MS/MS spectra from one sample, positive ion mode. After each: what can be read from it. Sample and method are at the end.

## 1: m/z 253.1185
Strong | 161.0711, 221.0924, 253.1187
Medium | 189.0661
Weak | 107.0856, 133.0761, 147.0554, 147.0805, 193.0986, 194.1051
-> Likely formula C12H16N2O4 ([M+H]+, ion C12H17N2O4+). Estimated probability 0.98. Eluted at 335 s.
Ranked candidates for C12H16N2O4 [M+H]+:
  methyl 3-[5-(3-methoxy-3-oxopropyl)pyrazin-2-yl]propanoate, COC(=O)CCc1cnc(CCC(=O)OC)cn1 (11%)
  other (89%)
Fragment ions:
  133.0761: C8H9N2+
  161.0711: C9H9N2O+ (loss of C3H8O3)
  189.0661: C10H9N2O2+ (loss of C2H8O2)
  221.0924: C11H13N2O3+ (loss of CH4O)
  253.1187: C12H17N2O4+ precursor

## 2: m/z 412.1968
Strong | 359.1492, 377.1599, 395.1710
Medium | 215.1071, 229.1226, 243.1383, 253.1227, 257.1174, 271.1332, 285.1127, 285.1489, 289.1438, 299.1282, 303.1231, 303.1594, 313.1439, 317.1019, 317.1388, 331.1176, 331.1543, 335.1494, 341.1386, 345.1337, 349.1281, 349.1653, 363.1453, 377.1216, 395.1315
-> Likely formula C20H26O8 ([M+NH4]+, ion C20H30NO8+). Estimated probability 0.98. Eluted at 335 s.
Fragment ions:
  215.1071: C14H15O2+
  229.1226: C15H17O2+
  243.1383: C16H19O2+
  253.1227: C17H17O2+
  271.1332: C17H19O3+
  285.1127: C17H17O4+
  285.1489: C18H21O3+
  289.1438: C17H21O4+
  299.1282: C18H19O4+
  303.1231: C17H19O5+
  303.1594: C18H23O4+
  313.1439: C19H21O4+ (loss of CH9NO4)
  317.1019: C17H17O6+ (loss of C3H13NO2)
  317.1388: C18H21O5+ (loss of C2H9NO3)
  331.1176: C18H19O6+ (loss of C2H11NO2)
  331.1543: C19H23O5+ (loss of CH7NO3)
  335.1494: C18H23O6+ (loss of C2H7NO2)
  341.1386: C20H21O5+ (loss of H9NO3)
  345.1337: C19H21O6+ (loss of CH9NO2)
  349.1281: C18H21O7+ (loss of C2H9NO)
  349.1653: C19H25O6+ (loss of CH5NO2)
  359.1492: C20H23O6+ (loss of 2 H2O + NH3)
  363.1453: C19H23O7+ (loss of CH7NO)
  377.1599: C20H25O7+ (loss of H2O + NH3)
  395.1710: C20H27O8+ (loss of NH3)

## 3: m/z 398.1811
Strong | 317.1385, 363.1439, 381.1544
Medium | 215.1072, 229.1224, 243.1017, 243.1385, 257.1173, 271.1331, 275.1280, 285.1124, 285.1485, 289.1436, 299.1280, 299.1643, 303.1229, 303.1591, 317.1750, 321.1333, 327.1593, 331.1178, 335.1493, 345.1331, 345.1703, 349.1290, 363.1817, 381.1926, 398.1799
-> Likely formula C19H24O8 ([M+NH4]+, ion C19H28NO8+). Estimated probability 0.99. Eluted at 335 s.
Fragment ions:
  215.1072: C14H15O2+
  229.1224: C15H17O2+
  243.1385: C16H19O2+
  257.1173: C16H17O3+
  271.1331: C17H19O3+
  275.1280: C16H19O4+
  285.1124: C17H17O4+
  285.1485: C18H21O3+
  289.1436: C17H21O4+
  299.1280: C18H19O4+ (loss of CH9NO4)
  303.1229: C17H19O5+ (loss of C2H9NO3)
  303.1591: C18H23O4+ (loss of CH5NO4)
  317.1385: C18H21O5+ (loss of CH7NO3)
  321.1333: C17H21O6+ (loss of C2H7NO2)
  331.1178: C18H19O6+ (loss of CH9NO2)
  335.1493: C18H23O6+ (loss of CH5NO2)
  345.1331: C19H21O6+ (loss of 2 H2O + NH3)
  349.1290: C18H21O7+ (loss of CH7NO)
  363.1439: C19H23O7+ (loss of H2O + NH3)
  381.1544: C19H25O8+ (loss of NH3)
  398.1799: C19H28NO8+ precursor

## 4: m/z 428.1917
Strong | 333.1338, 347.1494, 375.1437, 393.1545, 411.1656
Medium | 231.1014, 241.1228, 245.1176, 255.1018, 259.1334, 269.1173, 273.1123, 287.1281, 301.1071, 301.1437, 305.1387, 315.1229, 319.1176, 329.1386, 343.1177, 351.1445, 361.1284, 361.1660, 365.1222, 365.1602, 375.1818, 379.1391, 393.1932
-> Likely formula C20H26O9 ([M+NH4]+, ion C20H30NO9+). Estimated probability 0.99. Eluted at 336 s.
Fragment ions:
  231.1014: C14H15O3+
  245.1176: C15H17O3+
  259.1334: C16H19O3+
  269.1173: C17H17O3+
  287.1281: C17H19O4+
  301.1071: C17H17O5+
  301.1437: C18H21O4+
  305.1387: C17H21O5+
  315.1229: C18H19O5+
  319.1176: C17H19O6+
  329.1386: C19H21O5+ (loss of CH9NO4)
  333.1338: C18H21O6+ (loss of C2H9NO3)
  343.1177: C19H19O6+ (loss of CH11NO3)
  347.1494: C19H23O6+ (loss of CH7NO3)
  351.1445: C18H23O7+ (loss of C2H7NO2)
  361.1284: C19H21O7+ (loss of CH9NO2)
  365.1602: C19H25O7+ (loss of CH5NO2)
  375.1437: C20H23O7+ (loss of 2 H2O + NH3)
  379.1391: C19H23O8+ (loss of CH7NO)
  393.1545: C20H25O8+ (loss of H2O + NH3)
  411.1656: C20H27O9+ (loss of NH3)

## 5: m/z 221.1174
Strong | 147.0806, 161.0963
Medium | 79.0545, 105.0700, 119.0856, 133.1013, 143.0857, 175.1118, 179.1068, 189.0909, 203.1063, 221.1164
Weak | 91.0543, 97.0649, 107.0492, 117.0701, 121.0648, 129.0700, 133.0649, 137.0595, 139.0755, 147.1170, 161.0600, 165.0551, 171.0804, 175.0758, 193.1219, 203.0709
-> Ion formula C13H17O3+; adduct and structure open. Estimated probability 1.00. Eluted at 337 s.
Fragment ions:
  79.0545: C6H7+
  91.0543: C7H7+
  105.0700: C8H9+
  107.0492: C7H7O+
  117.0701: C9H9+
  119.0856: C9H11+
  129.0700: C10H9+ (loss of C3H8O3)
  133.0649: C9H9O+ (loss of C4H8O2)
  139.0755: C8H11O2+ (loss of C5H6O)
  143.0857: C11H11+ (loss of C2H6O3)
  147.0806: C10H11O+ (loss of C3H6O2)
  161.0600: C10H9O2+ (loss of C3H8O)
  161.0963: C11H13O+ (loss of C2H4O2)
  175.1118: C12H15O+ (loss of CH2O2)
  179.1068: C11H15O2+ (loss of C2H2O)
  189.0909: C12H13O2+ (loss of CH4O)
  193.1219: C12H17O2+ (loss of CO)
  203.1063: C13H15O2+ (loss of H2O)
  221.1164: C13H17O3+ precursor

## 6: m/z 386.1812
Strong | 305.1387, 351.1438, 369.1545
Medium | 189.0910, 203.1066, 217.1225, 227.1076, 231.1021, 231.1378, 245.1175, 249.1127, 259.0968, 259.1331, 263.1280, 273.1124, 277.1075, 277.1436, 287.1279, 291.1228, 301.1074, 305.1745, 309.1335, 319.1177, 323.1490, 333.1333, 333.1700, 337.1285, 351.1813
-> Likely formula C18H24O8 ([M+NH4]+, ion C18H28NO8+). Estimated probability 0.99. Eluted at 337 s.
Fragment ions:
  189.0910: C12H13O2+
  203.1066: C13H15O2+
  217.1225: C14H17O2+
  227.1076: C15H15O2+
  231.1378: C15H19O2+
  245.1175: C15H17O3+
  249.1127: C14H17O4+
  259.0968: C15H15O4+
  259.1331: C16H19O3+
  263.1280: C15H19O4+
  273.1124: C16H17O4+
  277.1075: C15H17O5+
  277.1436: C16H21O4+
  287.1279: C17H19O4+ (loss of CH9NO4)
  291.1228: C16H19O5+ (loss of C2H9NO3)
  301.1074: C17H17O5+ (loss of CH11NO3)
  305.1387: C17H21O5+ (loss of CH7NO3)
  309.1335: C16H21O6+ (loss of C2H7NO2)
  319.1177: C17H19O6+ (loss of CH9NO2)
  323.1490: C17H23O6+ (loss of CH5NO2)
  333.1333: C18H21O6+ (loss of 2 H2O + NH3)
  337.1285: C17H21O7+ (loss of CH7NO)
  351.1438: C18H23O7+ (loss of H2O + NH3)
  369.1545: C18H25O8+ (loss of NH3)

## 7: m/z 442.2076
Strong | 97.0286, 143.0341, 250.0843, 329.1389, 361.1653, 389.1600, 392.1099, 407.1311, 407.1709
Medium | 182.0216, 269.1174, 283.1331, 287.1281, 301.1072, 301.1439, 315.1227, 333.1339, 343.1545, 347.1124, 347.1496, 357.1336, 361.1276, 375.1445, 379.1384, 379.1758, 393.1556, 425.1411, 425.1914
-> Likely formula C21H28O9 ([M+NH4]+, ion C21H32NO9+). Estimated probability 0.98. Eluted at 338 s.
Fragment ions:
  97.0286: C5H5O2+
  143.0341: C6H7O4+
  182.0216: C8H6O5+•
  250.0843: C13H14O5+•
  283.1331: C18H19O3+
  301.1439: C18H21O4+
  315.1227: C18H19O5+
  329.1389: C19H21O5+
  333.1339: C18H21O6+
  343.1545: C20H23O5+ (loss of CH9NO4)
  347.1124: C18H19O7+ (loss of C3H13NO2)
  347.1496: C19H23O6+ (loss of C2H9NO3)
  357.1336: C20H21O6+ (loss of CH11NO3)
  361.1276: C19H21O7+ (loss of C2H11NO2)
  361.1653: C20H25O6+ (loss of CH7NO3)
  375.1445: C20H23O7+ (loss of CH9NO2)
  379.1384: C19H23O8+ (loss of C2H9NO)
  379.1758: C20H27O7+ (loss of CH5NO2)
  389.1600: C21H25O7+ (loss of 2 H2O + NH3)
  393.1556: C20H25O8+ (loss of CH7NO)
  407.1709: C21H27O8+ (loss of H2O + NH3)

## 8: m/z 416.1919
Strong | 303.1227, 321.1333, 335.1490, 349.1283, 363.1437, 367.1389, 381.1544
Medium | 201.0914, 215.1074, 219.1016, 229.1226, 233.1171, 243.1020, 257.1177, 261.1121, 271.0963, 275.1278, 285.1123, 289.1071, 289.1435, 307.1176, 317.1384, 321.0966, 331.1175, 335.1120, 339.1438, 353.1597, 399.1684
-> Likely formula C19H26O9 ([M+NH4]+, ion C19H30NO9+). Estimated probability 0.98. Eluted at 339 s.
Fragment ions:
  201.0914: C13H13O2+
  215.1074: C14H15O2+
  219.1016: C13H15O3+
  233.1171: C14H17O3+
  257.1177: C16H17O3+
  271.0963: C16H15O4+
  275.1278: C16H19O4+
  285.1123: C17H17O4+
  289.1071: C16H17O5+
  289.1435: C17H21O4+
  303.1227: C17H19O5+
  307.1176: C16H19O6+
  317.1384: C18H21O5+ (loss of CH9NO4)
  321.0966: C16H17O7+ (loss of C3H13NO2)
  321.1333: C17H21O6+ (loss of C2H9NO3)
  331.1175: C18H19O6+ (loss of CH11NO3)
  335.1120: C17H19O7+ (loss of C2H11NO2)
  335.1490: C18H23O6+ (loss of CH7NO3)
  339.1438: C17H23O7+ (loss of C2H7NO2)
  349.1283: C18H21O7+ (loss of CH9NO2)
  353.1597: C18H25O7+ (loss of CH5NO2)
  363.1437: C19H23O7+ (loss of 2 H2O + NH3)
  367.1389: C18H23O8+ (loss of CH7NO)
  381.1544: C19H25O8+ (loss of H2O + NH3)

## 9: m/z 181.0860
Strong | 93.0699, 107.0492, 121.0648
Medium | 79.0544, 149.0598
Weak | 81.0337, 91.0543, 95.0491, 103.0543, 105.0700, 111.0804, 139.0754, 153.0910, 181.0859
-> Level 3: related to the [M+H-H2O]+ ion of Vanylglycol, COc1cc(C(O)CO)ccc1O, with +CH2 (+14.0157 Da). That gives C10H13O3+. Most simply one more CH2 (methylated form or homolog), position undetermined. Treat the relationship as a lead only. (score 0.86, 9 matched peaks). Eluted at 339 s.
Fragment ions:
  79.0544: C6H7+
  81.0337: C5H5O+
  91.0543: C7H7+ (loss of C3H6O3)
  93.0699: C7H9+ (loss of C3H4O3)
  95.0491: C6H7O+ (loss of C4H6O2)
  103.0543: C8H7+ (loss of C2H6O3)
  105.0700: C8H9+ (loss of C2H4O3)
  107.0492: C7H7O+ (loss of C3H6O2)
  121.0648: C8H9O+ (loss of C2H4O2)
  139.0754: C8H11O2+ (loss of C2H2O)
  149.0598: C9H9O2+ (loss of CH4O)
  181.0859: C10H13O3+ precursor

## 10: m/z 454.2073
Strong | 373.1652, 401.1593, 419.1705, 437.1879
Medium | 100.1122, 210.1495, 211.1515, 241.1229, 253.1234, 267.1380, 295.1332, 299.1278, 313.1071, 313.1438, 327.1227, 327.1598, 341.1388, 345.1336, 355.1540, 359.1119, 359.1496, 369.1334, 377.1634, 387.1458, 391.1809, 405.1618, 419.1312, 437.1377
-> Ion formula C22H32NO9+; adduct and structure open. Likely class: Prenol lipids. Estimated probability 0.99. Eluted at 339 s.
Fragment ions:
  210.1495: C12H20NO2+
  241.1229: C16H17O2+
  295.1332: C19H19O3+
  313.1438: C19H21O4+
  327.1227: C19H19O5+
  327.1598: C20H23O4+
  341.1388: C20H21O5+
  345.1336: C19H21O6+
  355.1540: C21H23O5+ (loss of CH9NO4)
  359.1119: C19H19O7+ (loss of C3H13NO2)
  359.1496: C20H23O6+ (loss of C2H9NO3)
  369.1334: C21H21O6+ (loss of CH11NO3)
  373.1652: C21H25O6+ (loss of CH7NO3)
  401.1593: C22H25O7+ (loss of 2 H2O + NH3)
  419.1705: C22H27O8+ (loss of H2O + NH3)

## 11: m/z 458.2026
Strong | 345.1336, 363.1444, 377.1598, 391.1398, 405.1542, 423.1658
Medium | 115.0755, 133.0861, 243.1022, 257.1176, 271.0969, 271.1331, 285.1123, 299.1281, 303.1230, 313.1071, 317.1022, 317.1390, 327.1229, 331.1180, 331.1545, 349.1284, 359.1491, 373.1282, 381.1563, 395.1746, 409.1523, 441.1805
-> Likely formula C21H28O10 ([M+NH4]+, ion C21H32NO10+). Estimated probability 0.97. Eluted at 340 s.
Fragment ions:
  115.0755: C6H11O2+
  243.1022: C15H15O3+
  299.1281: C18H19O4+
  313.1071: C18H17O5+
  317.1390: C18H21O5+
  327.1229: C19H19O5+
  331.1180: C18H19O6+
  331.1545: C19H23O5+
  345.1336: C19H21O6+
  349.1284: C18H21O7+
  359.1491: C20H23O6+ (loss of CH9NO4)
  363.1444: C19H23O7+ (loss of C2H9NO3)
  373.1282: C20H21O7+ (loss of CH11NO3)
  377.1598: C20H25O7+ (loss of CH7NO3)
  391.1398: C20H23O8+ (loss of CH9NO2)
  405.1542: C21H25O8+ (loss of 2 H2O + NH3)
  423.1658: C21H27O9+ (loss of H2O + NH3)

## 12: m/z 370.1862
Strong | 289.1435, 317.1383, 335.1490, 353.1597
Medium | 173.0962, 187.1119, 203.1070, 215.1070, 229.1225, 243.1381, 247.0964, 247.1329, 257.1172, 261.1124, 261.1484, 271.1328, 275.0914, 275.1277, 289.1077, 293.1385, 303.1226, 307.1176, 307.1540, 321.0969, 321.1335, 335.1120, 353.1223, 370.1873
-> Likely formula C18H24O7 ([M+NH4]+, ion C18H28NO7+). Estimated probability 0.98. Eluted at 340 s.
Fragment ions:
  173.0962: C12H13O+
  187.1119: C13H15O+
  203.1070: C13H15O2+
  229.1225: C15H17O2+
  243.1381: C16H19O2+
  247.1329: C15H19O3+
  257.1172: C16H17O3+
  261.1124: C15H17O4+
  261.1484: C16H21O3+
  271.1328: C17H19O3+ (loss of CH9NO4)
  275.0914: C15H15O5+ (loss of C3H13NO2)
  275.1277: C16H19O4+ (loss of C2H9NO3)
  289.1077: C16H17O5+ (loss of C2H11NO2)
  289.1435: C17H21O4+ (loss of CH7NO3)
  293.1385: C16H21O5+ (loss of C2H7NO2)
  303.1226: C17H19O5+ (loss of CH9NO2)
  307.1176: C16H19O6+ (loss of C2H9NO)
  307.1540: C17H23O5+ (loss of CH5NO2)
  317.1383: C18H21O5+ (loss of 2 H2O + NH3)
  321.1335: C17H21O6+ (loss of CH7NO)
  335.1490: C18H23O6+ (loss of H2O + NH3)
  353.1597: C18H25O7+ (loss of NH3)
  370.1873: C18H28NO7+ precursor

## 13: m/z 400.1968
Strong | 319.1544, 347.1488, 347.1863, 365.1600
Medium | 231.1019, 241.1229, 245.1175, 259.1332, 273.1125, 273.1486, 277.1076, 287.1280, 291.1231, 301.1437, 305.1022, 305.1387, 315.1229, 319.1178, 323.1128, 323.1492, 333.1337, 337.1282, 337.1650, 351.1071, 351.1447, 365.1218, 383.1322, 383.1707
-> Likely formula C19H26O8 ([M+NH4]+, ion C19H30NO8+). Estimated probability 0.96. Eluted at 340 s.
Fragment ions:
  241.1229: C16H17O2+
  259.1332: C16H19O3+
  273.1125: C16H17O4+
  273.1486: C17H21O3+
  287.1280: C17H19O4+
  291.1231: C16H19O5+
  301.1437: C18H21O4+ (loss of CH9NO4)
  305.1022: C16H17O6+ (loss of C3H13NO2)
  305.1387: C17H21O5+ (loss of C2H9NO3)
  315.1229: C18H19O5+ (loss of CH11NO3)
  319.1178: C17H19O6+ (loss of C2H11NO2)
  319.1544: C18H23O5+ (loss of CH7NO3)
  323.1128: C16H19O7+ (loss of C3H11NO)
  323.1492: C17H23O6+ (loss of C2H7NO2)
  333.1337: C18H21O6+ (loss of CH9NO2)
  337.1282: C17H21O7+ (loss of C2H9NO)
  337.1650: C18H25O6+ (loss of CH5NO2)
  347.1488: C19H23O6+ (loss of 2 H2O + NH3)
  351.1447: C18H23O7+ (loss of CH7NO)
  365.1600: C19H25O7+ (loss of H2O + NH3)
  383.1707: C19H27O8+ (loss of NH3)

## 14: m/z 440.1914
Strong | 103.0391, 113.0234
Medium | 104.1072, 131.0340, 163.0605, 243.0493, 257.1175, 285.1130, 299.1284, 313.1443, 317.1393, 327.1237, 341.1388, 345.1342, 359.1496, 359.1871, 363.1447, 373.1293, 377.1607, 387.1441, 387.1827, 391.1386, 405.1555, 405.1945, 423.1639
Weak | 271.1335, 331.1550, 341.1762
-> Likely formula C21H26O9 ([M+NH4]+, ion C21H30NO9+). Estimated probability 0.94. Eluted at 340 s.
Fragment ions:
  103.0391: C4H7O3+
  113.0234: C5H5O3+
  131.0340: C5H7O4+
  163.0605: C6H11O5+
  243.0493: C10H11O7+
  257.1175: C16H17O3+
  271.1335: C17H19O3+
  299.1284: C18H19O4+
  313.1443: C19H21O4+
  317.1393: C18H21O5+
  327.1237: C19H19O5+
  331.1550: C19H23O5+
  341.1388: C20H21O5+ (loss of CH9NO4)
  345.1342: C19H21O6+ (loss of C2H9NO3)
  359.1496: C20H23O6+ (loss of CH7NO3)
  363.1447: C19H23O7+ (loss of C2H7NO2)
  373.1293: C20H21O7+ (loss of CH9NO2)
  377.1607: C20H25O7+ (loss of CH5NO2)
  387.1441: C21H23O7+ (loss of 2 H2O + NH3)
  391.1386: C20H23O8+ (loss of CH7NO)
  405.1555: C21H25O8+ (loss of H2O + NH3)

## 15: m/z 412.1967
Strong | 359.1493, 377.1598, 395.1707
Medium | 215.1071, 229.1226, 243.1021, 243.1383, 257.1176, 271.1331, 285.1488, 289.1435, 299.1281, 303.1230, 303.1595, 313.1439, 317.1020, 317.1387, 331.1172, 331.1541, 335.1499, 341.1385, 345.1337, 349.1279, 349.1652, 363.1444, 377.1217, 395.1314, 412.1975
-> Likely formula C20H26O8 ([M+NH4]+, ion C20H30NO8+). Estimated probability 0.99. Eluted at 341 s.
Fragment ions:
  215.1071: C14H15O2+
  229.1226: C15H17O2+
  243.1383: C16H19O2+
  271.1331: C17H19O3+
  285.1488: C18H21O3+
  289.1435: C17H21O4+
  299.1281: C18H19O4+
  303.1230: C17H19O5+
  303.1595: C18H23O4+
  313.1439: C19H21O4+ (loss of CH9NO4)
  317.1020: C17H17O6+ (loss of C3H13NO2)
  317.1387: C18H21O5+ (loss of C2H9NO3)
  331.1172: C18H19O6+ (loss of C2H11NO2)
  331.1541: C19H23O5+ (loss of CH7NO3)
  335.1499: C18H23O6+ (loss of C2H7NO2)
  341.1385: C20H21O5+ (loss of H9NO3)
  345.1337: C19H21O6+ (loss of CH9NO2)
  349.1279: C18H21O7+ (loss of C2H9NO)
  349.1652: C19H25O6+ (loss of CH5NO2)
  359.1493: C20H23O6+ (loss of 2 H2O + NH3)
  363.1444: C19H23O7+ (loss of CH7NO)
  377.1598: C20H25O7+ (loss of H2O + NH3)
  395.1707: C20H27O8+ (loss of NH3)
  412.1975: C20H30NO8+ precursor

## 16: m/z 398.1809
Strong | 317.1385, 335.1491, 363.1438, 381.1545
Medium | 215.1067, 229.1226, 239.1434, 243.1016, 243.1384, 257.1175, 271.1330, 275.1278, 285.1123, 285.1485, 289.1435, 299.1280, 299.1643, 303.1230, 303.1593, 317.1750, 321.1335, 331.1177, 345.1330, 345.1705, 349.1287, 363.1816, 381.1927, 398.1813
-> Likely formula C19H24O8 ([M+NH4]+, ion C19H28NO8+). Estimated probability 0.99. Eluted at 341 s.
Fragment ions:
  215.1067: C14H15O2+
  229.1226: C15H17O2+
  239.1434: C17H19O+
  243.1384: C16H19O2+
  257.1175: C16H17O3+
  271.1330: C17H19O3+
  275.1278: C16H19O4+
  285.1123: C17H17O4+
  285.1485: C18H21O3+
  289.1435: C17H21O4+
  299.1280: C18H19O4+ (loss of CH9NO4)
  303.1230: C17H19O5+ (loss of C2H9NO3)
  303.1593: C18H23O4+ (loss of CH5NO4)
  317.1385: C18H21O5+ (loss of CH7NO3)
  321.1335: C17H21O6+ (loss of C2H7NO2)
  331.1177: C18H19O6+ (loss of CH9NO2)
  335.1491: C18H23O6+ (loss of CH5NO2)
  345.1330: C19H21O6+ (loss of 2 H2O + NH3)
  349.1287: C18H21O7+ (loss of CH7NO)
  363.1438: C19H23O7+ (loss of H2O + NH3)
  381.1545: C19H25O8+ (loss of NH3)
  398.1813: C19H28NO8+ precursor

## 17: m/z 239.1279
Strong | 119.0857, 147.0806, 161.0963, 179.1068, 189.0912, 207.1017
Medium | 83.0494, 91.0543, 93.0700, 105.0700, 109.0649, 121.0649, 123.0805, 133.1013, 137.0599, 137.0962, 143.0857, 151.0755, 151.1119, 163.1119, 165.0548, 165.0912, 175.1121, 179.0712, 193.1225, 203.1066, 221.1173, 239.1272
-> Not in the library, but it fragments like Methyl jasmonate (CCC=CCC1C(=O)CCC1CC(=O)OC) offset by +13.9793 = +O -H2. That gives C13H18O4 ([M+H]+). The scaffold is a hypothesis. Eluted at 342 s.
Fragment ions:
  83.0494: C5H7O+
  91.0543: C7H7+
  93.0700: C7H9+
  105.0700: C8H9+
  109.0649: C7H9O+
  119.0857: C9H11+
  121.0649: C8H9O+
  123.0805: C8H11O+
  137.0599: C8H9O2+
  137.0962: C9H13O+
  147.0806: C10H11O+ (loss of C3H8O3)
  151.0755: C9H11O2+ (loss of C4H8O2)
  151.1119: C10H15O+ (loss of C3H4O3)
  161.0963: C11H13O+ (loss of C2H6O3)
  163.1119: C11H15O+ (loss of C2H4O3)
  165.0548: C9H9O3+ (loss of C4H10O)
  165.0912: C10H13O2+ (loss of C3H6O2)
  175.1121: C12H15O+ (loss of CH2O2 + H2O)
  179.0712: C10H11O3+ (loss of C3H8O)
  179.1068: C11H15O2+ (loss of C2H4O2)
  189.0912: C12H13O2+ (loss of CH6O2)
  193.1225: C12H17O2+ (loss of CH2O2)
  203.1066: C13H15O2+ (loss of 2 H2O)
  207.1017: C12H15O3+ (loss of CH4O)
  221.1173: C13H17O3+ (loss of H2O)
  239.1272: C13H19O4+ precursor

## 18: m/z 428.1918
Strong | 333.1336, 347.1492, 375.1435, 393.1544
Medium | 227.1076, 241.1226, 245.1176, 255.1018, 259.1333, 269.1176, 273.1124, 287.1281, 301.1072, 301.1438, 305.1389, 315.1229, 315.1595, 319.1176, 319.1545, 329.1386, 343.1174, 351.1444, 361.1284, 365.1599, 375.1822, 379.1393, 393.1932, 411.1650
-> Likely formula C20H26O9 ([M+NH4]+, ion C20H30NO9+). Estimated probability 0.98. Eluted at 342 s.
Fragment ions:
  227.1076: C15H15O2+
  245.1176: C15H17O3+
  259.1333: C16H19O3+
  269.1176: C17H17O3+
  287.1281: C17H19O4+
  301.1072: C17H17O5+
  301.1438: C18H21O4+
  305.1389: C17H21O5+
  315.1229: C18H19O5+
  315.1595: C19H23O4+
  319.1176: C17H19O6+
  319.1545: C18H23O5+
  329.1386: C19H21O5+ (loss of CH9NO4)
  333.1336: C18H21O6+ (loss of C2H9NO3)
  343.1174: C19H19O6+ (loss of CH11NO3)
  347.1492: C19H23O6+ (loss of CH7NO3)
  351.1444: C18H23O7+ (loss of C2H7NO2)
  361.1284: C19H21O7+ (loss of CH9NO2)
  365.1599: C19H25O7+ (loss of CH5NO2)
  375.1435: C20H23O7+ (loss of 2 H2O + NH3)
  379.1393: C19H23O8+ (loss of CH7NO)
  393.1544: C20H25O8+ (loss of H2O + NH3)
  411.1650: C20H27O9+ (loss of NH3)

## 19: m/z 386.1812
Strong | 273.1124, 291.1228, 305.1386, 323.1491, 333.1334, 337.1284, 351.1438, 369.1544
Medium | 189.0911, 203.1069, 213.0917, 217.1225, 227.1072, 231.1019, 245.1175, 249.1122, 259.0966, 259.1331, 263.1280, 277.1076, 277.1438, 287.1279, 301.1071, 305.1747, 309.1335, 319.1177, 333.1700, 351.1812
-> Likely formula C18H24O8 ([M+NH4]+, ion C18H28NO8+). Estimated probability 0.99. Eluted at 343 s.
Fragment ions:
  189.0911: C12H13O2+
  203.1069: C13H15O2+
  217.1225: C14H17O2+
  227.1072: C15H15O2+
  245.1175: C15H17O3+
  249.1122: C14H17O4+
  259.0966: C15H15O4+
  259.1331: C16H19O3+
  263.1280: C15H19O4+
  273.1124: C16H17O4+
  277.1076: C15H17O5+
  277.1438: C16H21O4+
  287.1279: C17H19O4+ (loss of CH9NO4)
  291.1228: C16H19O5+ (loss of C2H9NO3)
  301.1071: C17H17O5+ (loss of CH11NO3)
  305.1386: C17H21O5+ (loss of CH7NO3)
  309.1335: C16H21O6+ (loss of C2H7NO2)
  319.1177: C17H19O6+ (loss of CH9NO2)
  323.1491: C17H23O6+ (loss of CH5NO2)
  333.1334: C18H21O6+ (loss of 2 H2O + NH3)
  337.1284: C17H21O7+ (loss of CH7NO)
  351.1438: C18H23O7+ (loss of H2O + NH3)
  369.1544: C18H25O8+ (loss of NH3)

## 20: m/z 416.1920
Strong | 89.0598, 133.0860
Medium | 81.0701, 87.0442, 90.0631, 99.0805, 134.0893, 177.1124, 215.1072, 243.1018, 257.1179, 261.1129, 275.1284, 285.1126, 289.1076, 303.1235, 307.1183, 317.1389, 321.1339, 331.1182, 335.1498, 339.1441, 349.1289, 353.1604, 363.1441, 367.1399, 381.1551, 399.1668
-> Likely formula C19H26O9 ([M+NH4]+, ion C19H30NO9+). Estimated probability 0.96. Eluted at 345 s.
Fragment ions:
  81.0701: C6H9+
  87.0442: C4H7O2+
  89.0598: C4H9O2+
  99.0805: C6H11O+
  177.1124: C8H17O4+
  215.1072: C14H15O2+
  257.1179: C16H17O3+
  275.1284: C16H19O4+
  285.1126: C17H17O4+
  289.1076: C16H17O5+
  303.1235: C17H19O5+
  307.1183: C16H19O6+
  317.1389: C18H21O5+ (loss of CH9NO4)
  321.1339: C17H21O6+ (loss of C2H9NO3)
  331.1182: C18H19O6+ (loss of CH11NO3)
  335.1498: C18H23O6+ (loss of CH7NO3)
  339.1441: C17H23O7+ (loss of C2H7NO2)
  349.1289: C18H21O7+ (loss of CH9NO2)
  353.1604: C18H25O7+ (loss of CH5NO2)
  363.1441: C19H23O7+ (loss of 2 H2O + NH3)
  367.1399: C18H23O8+ (loss of CH7NO)
  381.1551: C19H25O8+ (loss of H2O + NH3)

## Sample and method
Source given for the study: Ocean Environmental Samples
Mass spectrometer: Q Exactive
Method: Q Exactive
Setting: ocean, CCE P2107 cruise
Project: 220420 CCEP2107JA EnvMetabOrbi
